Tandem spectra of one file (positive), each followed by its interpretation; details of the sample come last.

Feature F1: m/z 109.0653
strong (>30%): 79.0549 [C6H7+ (loss of CH2O)] 81.0706 [C6H9+ (loss of CO)] 87.0047 109.0653 [precursor]
medium (5-30%): 53.0395 [C4H5+ (loss of C3H4O)] 67.0551 [C5H7+ (loss of C2H2O)] 67.9357 90.9484 91.0550 [C7H7+ (loss of H2O)] 94.0422 107.0496
weak (<5%): 65.0396 [C5H5+ (loss of C2H4O)] 68.9435 80.0506 80.0585 81.0338 82.0737 96.0099
Annotation: The ion is C7H9O+. tR 2.1 min.

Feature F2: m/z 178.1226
strong (>30%): 119.0493 [C8H7O+ (loss of C3H9N)] 178.1226 [precursor]
medium (5-30%): 56.9657 58.0660 [C3H8N+] 91.0549 [C7H7+ (loss of C4H9NO)] 98.9849 120.0809 [C8H10N+ (loss of C3H6O)] 135.0923 142.0734 142.0857 160.0511
Annotation: The ion is C11H16NO+. tR 0.9 min.
Candidates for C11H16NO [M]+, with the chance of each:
  (2-formylphenyl)methyl-trimethylazanium, C[N+](C)(C)Cc1ccccc1C=O (38%)
  trimethyl(phenacyl)azanium, C[N+](C)(C)CC(=O)c1ccccc1 (17%)
  (3-formylphenyl)methyl-trimethylazanium, C[N+](C)(C)Cc1cccc(C=O)c1 (5%)
  (4-formylphenyl)methyl-trimethylazanium, C[N+](C)(C)Cc1ccc(C=O)cc1 (5%)
  trimethyl-(4-methylbenzoyl)azanium, Cc1ccc(C(=O)[N+](C)(C)C)cc1 (4%)
  other (31%)

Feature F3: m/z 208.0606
strong (>30%): 162.0551 [C9H8NO2+ (loss of CH2O2)]
medium (5-30%): 149.0597 [C9H9O2+ (loss of CHNO2)] 149.1075 208.0607 [precursor]
weak (<5%): 137.1775
Annotation: Likely formula C10H9NO4 ([M+H]+, ion C10H10NO4+). tR 1.4 min.

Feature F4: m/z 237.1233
strong (>30%): 101.0601 [C5H9O2+] 120.0811 [C8H10N+] 137.1077 [C8H13N2+] 166.0865 [C9H12NO2+ (loss of C3H5NO)] 220.1336
medium (5-30%): 55.0552 [C4H7+] 72.0815 [C4H10N+] 83.0499 [C5H7O+] 92.8613 137.0594 [C8H9O2+] 149.0599 [C9H9O2+ (loss of C3H8N2O)] 179.1184 [C10H15N2O+ (loss of C2H2O2)] 217.1934 237.1253 [precursor]
Annotation: Likely formula C12H16N2O3 ([M+H]+, ion C12H17N2O3+). Likely class: Carboxylic acids and derivatives. tR 0.9 min.
Candidates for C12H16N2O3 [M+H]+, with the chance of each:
  Ala-phe, CC(N)C(=O)NC(Cc1ccccc1)C(=O)O (16%)
  beta-Ala-Phe, NCCC(=O)NC(Cc1ccccc1)C(=O)O (10%)
  2-[[2-(methylamino)acetyl]amino]-3-phenylpropanoic acid, CNCC(=O)NC(Cc1ccccc1)C(=O)O (in silico) (3%)
  other (71%)

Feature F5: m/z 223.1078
strong (>30%): 120.0810 [C8H10N+] 166.0862 [C9H12NO2+ (loss of C2H3NO)]
medium (5-30%): 55.0550 [C4H7+] 83.0499 [C5H7O+] 87.0447 [C4H7O2+] 101.0602 [C5H9O2+] 123.0919 [C7H11N2+] 177.1026 [C10H13N2O+ (loss of CH2O2)]
weak (<5%): 121.0842 124.9371 137.1079 [C8H13N2+ (loss of C3H2O3)] 163.1231 223.1090 [precursor]
Annotation: Glycyl-phenylalanine, NCC(=O)NC(Cc1ccccc1)C(=O)O or a close isomer (C11H14N2O3, [M+H]+). Likely class: Carboxylic acids and derivatives. tR 0.8 min.
Candidates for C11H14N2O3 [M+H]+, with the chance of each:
  Glycyl-phenylalanine, NCC(=O)NC(Cc1ccccc1)C(=O)O (91%)
  other (9%)

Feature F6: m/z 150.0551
strong (>30%): 150.0551 [precursor]
medium (5-30%): 122.0603 [C7H8NO+ (loss of CO)]
weak (<5%): 56.0505 61.0114 79.0547 [C6H7+ (loss of C2HNO2)] 94.0655 [C6H8N+ (loss of C2O2)] 95.0497 [C6H7O+ (loss of C2HNO)] 96.0448 [C5H6NO+ (loss of C3H2O)] 99.0038 103.0547 104.0531 107.0496 [C7H7O+ (loss of HNCO)] 121.0288 [C7H5O2+ (loss of CH3N)] 121.0757 122.0198 123.0933 132.0443 [C8H6NO+ (loss of H2O)] 133.0289 [C8H5O2+ (loss of NH3)]
Annotation: The ion is C8H8NO2+. tR 0.6 min.

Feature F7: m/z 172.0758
strong (>30%): 144.0809 [C10H10N+ (loss of CO)] 172.0757 [precursor]
medium (5-30%): 86.0970 117.0704 [C9H9+ (loss of C2HNO)] 126.0914 129.0701 [C10H9+ (loss of HNCO)] 130.0653 [C9H8N+ (loss of C2H2O)] 130.9664 143.0730 145.0651 [C10H9O+ (loss of HCN)] 145.0841 148.9773 154.0652 [C11H8N+ (loss of H2O)]
weak (<5%): 70.0658 72.0815 98.0968 129.1020 150.0140 154.0858 155.0490 155.0603 157.0521
Annotation: The ion is C11H10NO+. tR 0.7 min.

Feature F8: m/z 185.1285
strong (>30%): 126.0916 [C7H12NO+ (loss of C2H5NO)]
medium (5-30%): 55.0550 [C4H7+] 83.0862 [C6H11+] 84.9603 86.0970 [C5H12N+ (loss of C4H5NO2)] 168.1020 [C9H14NO2+ (loss of NH3)] 185.1286 [precursor]
weak (<5%): 72.0818 [C4H10N+] 162.0300
Annotation: The ion is C9H17N2O2+. tR 1.6 min.

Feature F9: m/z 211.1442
strong (>30%): 151.1232 [C9H15N2+ (loss of C2H4O2)] 193.1340 [C11H17N2O+ (loss of H2O)] 211.1444 [precursor]
medium (5-30%): 81.0570 84.9603 206.8247
Annotation: Likely formula C11H18N2O2 ([M+H]+, ion C11H19N2O2+). tR 1.1 min.

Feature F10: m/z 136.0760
strong (>30%): 91.0548 [C7H7+ (loss of CH3NO)] 136.0760 [precursor]
medium (5-30%): 55.9354 79.0550 [C6H7+ (loss of C2H3NO)] 81.0704 [C6H9+ (loss of C2HNO)] 90.9481 93.0705 [C7H9+ (loss of HNCO)] 95.0499 [C6H7O+ (loss of C2H3N)] 98.8984 108.0815 [C7H10N+ (loss of CO)] 109.0651 [C7H9O+ (loss of HCN)] 119.0495 [C8H7O+ (loss of NH3)] 125.9609 127.0688
weak (<5%): 50.0579
Annotation: The ion is C8H10NO+. tR 2.0 min.

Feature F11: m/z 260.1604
strong (>30%): 84.0451 [C4H6NO+] 84.0815 [C5H10N+] 86.0971 [C5H12N+] 129.1024 [C6H13N2O+] 132.1021 [C6H14NO2+] 147.1129 [C6H15N2O2+] 197.1282 [C10H17N2O2+ (loss of CH5NO2)] 242.1504 [C11H20N3O3+ (loss of H2O)]
medium (5-30%): 70.0659 [C4H8N+] 83.0611 [C4H7N2+] 101.0602 [C5H9O2+] 101.0710 [C4H9N2O+] 102.0556 [C4H8NO2+] 120.0813 [C8H10N+] 130.0863 [C6H12NO2+] 173.0122 196.1459 [C10H18N3O+ (loss of CH2O2 + H2O)] 214.1080 [C10H16NO4+ (loss of CH6N2)] 233.0927 243.1336 [C11H19N2O4+ (loss of NH3)]
weak (<5%): 56.0502 [C3H6N+] 80.0199 151.0631 201.0638 242.2285
Annotation: Likely formula C11H21N3O4 ([M+H]+, ion C11H22N3O4+). Likely class: Carboxylic acids and derivatives. tR 0.6 min.

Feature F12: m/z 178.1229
strong (>30%): 119.0495 [C8H7O+ (loss of C3H9N)] 178.1227 [precursor]
medium (5-30%): 58.0660 [C3H8N+] 91.0545 [C7H7+ (loss of C4H9NO)]
weak (<5%): 81.8713 142.0655 166.1981
Annotation: The ion is C11H16NO+. tR 2.1 min.
Candidates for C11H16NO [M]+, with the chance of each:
  (3-formylphenyl)methyl-trimethylazanium, C[N+](C)(C)Cc1cccc(C=O)c1 (34%)
  (2-formylphenyl)methyl-trimethylazanium, C[N+](C)(C)Cc1ccccc1C=O (27%)
  trimethyl(phenacyl)azanium, C[N+](C)(C)CC(=O)c1ccccc1 (16%)
  (4-formylphenyl)methyl-trimethylazanium, C[N+](C)(C)Cc1ccc(C=O)cc1 (4%)
  other (19%)

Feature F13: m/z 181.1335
strong (>30%): 137.1075 [C8H13N2+ (loss of C2H4O)] 181.1337 [precursor]
medium (5-30%): 136.0757 [C8H10NO+ (loss of C2H7N)]
weak (<5%): 59.0500 [C3H7O+] 80.0501 [C5H6N+] 83.0499 [C5H7O+ (loss of C5H10N2)] 84.0814 [C5H10N+ (loss of C5H7NO)] 95.0503 [C6H7O+ (loss of C4H10N2)] 119.0493 121.0650 [C8H9O+ (loss of C2H8N2)] 121.0764 [C7H9N2+ (loss of C3H8O)] 122.0592 123.0443 123.0918 [C7H11N2+ (loss of C3H6O)] 135.0434 135.0911 [C8H11N2+ (loss of C2H6O)] 139.0865 [C7H11N2O+ (loss of C3H6)] 140.0704 147.0444 154.0498 154.0862 158.9567 163.0866 164.0703 165.0548 176.9798
Annotation: The ion is C10H17N2O+. tR 0.6 min.
Candidates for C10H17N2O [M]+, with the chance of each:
  1-(ethoxymethyl)-N,N-dimethylpyridin-1-ium-4-amine, CCOC[n+]1ccc(N(C)C)cc1 (11%)
  other (89%)

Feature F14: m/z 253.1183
strong (>30%): 60.0452 [C2H6NO+] 120.0811 [C8H10N+] 166.0865 [C9H12NO2+ (loss of C3H5NO2)]
medium (5-30%): 72.0814 [C4H10N+] 86.0970 [C5H12N+] 162.0912 [C10H12NO+ (loss of C2H5NO3)] 207.1123 [C11H15N2O2+ (loss of CH2O2)] 235.1067 253.1190 [precursor]
weak (<5%): 51.9024 75.8726
Annotation: Tentative: Ser-phe (C12H16N2O4, [M+H]+), NC(CO)C(=O)NC(Cc1ccccc1)C(=O)O, or a close isomer. Compound class: Organic acids and derivatives / Carboxylic acids and derivatives. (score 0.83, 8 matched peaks). tR 0.7 min.

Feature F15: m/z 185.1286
strong (>30%): 72.0815 [C4H10N+] 86.0971 [C5H12N+ (loss of C4H5NO2)] 126.0916 [C7H12NO+ (loss of C2H5NO)]
medium (5-30%): 68.9171 70.0658 [C4H8N+] 84.0819 [C5H10N+] 98.0606 [C5H8NO+ (loss of C4H9NO)] 100.0759 [C5H10NO+ (loss of C4H7NO)] 125.1077 [C7H13N2+ (loss of C2H4O2)] 129.1428 138.0559 143.1183 [C7H15N2O+ (loss of C2H2O)] 154.0977 157.1339 [C8H17N2O+ (loss of CO)] 168.1027 [C9H14NO2+ (loss of NH3)] 185.1289 [precursor]
Annotation: The ion is C9H17N2O2+. tR 0.6 min.

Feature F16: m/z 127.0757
strong (>30%): 81.0706 [C6H9+ (loss of CH2O2)] 85.0655 [C5H9O+ (loss of C2H2O)] 109.0653 [C7H9O+ (loss of H2O)]
medium (5-30%): 67.9357 69.0343 [C4H5O+ (loss of C3H6O)] 75.9907 79.0550 [C6H7+ (loss of CH4O2)] 79.8985 82.0657 84.0451 84.9605 85.0293 [C4H5O2+ (loss of C3H6)] 109.0291 127.0743 [precursor]
weak (<5%): 57.0218 74.9855 88.9304
Annotation: Likely formula C7H10O2 ([M+H]+, ion C7H11O2+). tR 2.1 min.

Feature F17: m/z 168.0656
strong (>30%): 69.0706 [C5H9+ (loss of C3HNO3)] 140.0707 [C7H10NO2+ (loss of CO)]
medium (5-30%): 70.0659 [C4H8N+ (loss of C4H2O3)] 95.0496 [C6H7O+ (loss of C2H3NO2)] 97.0653 [C6H9O+ (loss of C2HNO2)] 112.0761 [C6H10NO+ (loss of C2O2)] 121.0847 140.0346 [C6H6NO3+ (loss of C2H4)] 141.0742 168.0653 [precursor]
weak (<5%): 70.0740 109.0764 123.0445 [C7H7O2+ (loss of CH3NO)] 139.9818 141.0545
Annotation: The ion is C8H10NO3+. tR 0.7 min.

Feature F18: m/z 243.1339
strong (>30%): 84.0450 [C4H6NO+] 86.0970 [C5H12N+] 132.1021 [C6H14NO2+] 197.1284 [C10H17N2O2+ (loss of CH2O2)]
medium (5-30%): 70.0659 [C4H8N+] 129.0659 [C5H9N2O2+] 141.0663 243.1355 [precursor]
weak (<5%): 84.0816 [C5H10N+] 129.1022 225.1229
Annotation: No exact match. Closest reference: Pyroglutamylvaline, CC(C)C(NC(=O)C1CCC(=O)N1)C(=O)O ([M+H]+ 229.1183), shifted by +14.0157 (+CH2). Likely C11H18N2O4, observed as [M+H]+. Most simply one more CH2 (methylated form or homolog), position undetermined. The scaffold is a hypothesis. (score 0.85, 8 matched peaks). tR 0.7 min.

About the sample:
Species: Rattus norvegicus
Mass spectrometer: Q Exactive
Study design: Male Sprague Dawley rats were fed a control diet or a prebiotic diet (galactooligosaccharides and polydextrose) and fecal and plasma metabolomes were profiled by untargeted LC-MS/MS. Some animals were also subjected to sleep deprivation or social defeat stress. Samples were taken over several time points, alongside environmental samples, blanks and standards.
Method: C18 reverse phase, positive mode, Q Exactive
Latitude and longitude as deposited: 42.06 N, 87.67 W
Time: time point 3
Sleep: ad libitum
Strain: Sprague Dawley
Extract: methanol-water methanol-water (1:1)
Material: feces
Treatment: control diet
Dataset: ONR Primary - Stool and Plasma
